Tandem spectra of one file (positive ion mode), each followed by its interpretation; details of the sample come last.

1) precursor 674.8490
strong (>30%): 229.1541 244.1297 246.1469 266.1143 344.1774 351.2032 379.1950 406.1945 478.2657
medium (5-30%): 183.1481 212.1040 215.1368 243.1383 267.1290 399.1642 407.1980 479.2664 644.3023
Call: No confident match or formula. Retention 6.4 min.

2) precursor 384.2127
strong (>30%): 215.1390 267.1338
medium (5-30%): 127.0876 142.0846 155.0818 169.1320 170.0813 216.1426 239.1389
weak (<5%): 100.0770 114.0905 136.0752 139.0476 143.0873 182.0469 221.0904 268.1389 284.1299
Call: C18H30N3O6+; most likely C18H29N3O6 as [M+H]+. No structure assigned. Estimated probability 0.92. Retention 6.4 min.
Peak assignments: 267.1338: C13H19N2O4+ | 239.1389: C12H19N2O3+ | 215.1390: C10H19N2O3+ | 170.0813: C8H12NO3+ | 169.1320: C9H17N2O+ | 155.0818: C7H11N2O2+ | 142.0846: C7H12NO2+

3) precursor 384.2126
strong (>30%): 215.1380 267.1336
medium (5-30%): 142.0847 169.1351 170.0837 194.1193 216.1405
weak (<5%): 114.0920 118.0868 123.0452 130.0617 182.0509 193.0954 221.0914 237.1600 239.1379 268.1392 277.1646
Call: C18H30N3O6+; most likely C18H29N3O6 as [M+H]+. No structure assigned. Estimated probability 0.95. Retention 6.4 min.
Peak assignments: 267.1336: C13H19N2O4+ | 239.1379: C12H19N2O3+ | 215.1380: C10H19N2O3+ | 193.0954: C10H13N2O2+ | 142.0847: C7H12NO2+

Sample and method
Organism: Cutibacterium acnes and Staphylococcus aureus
MS platform: maXis
Run details: extract: methanol-water (4:1); strain: KPA171202 and JE2; time: day 8; treatment: coculture; material: culture supernatant; medium: BHI broth, anaerobic
Data set: C.acnes and S.aureus BHI coculture
Tags: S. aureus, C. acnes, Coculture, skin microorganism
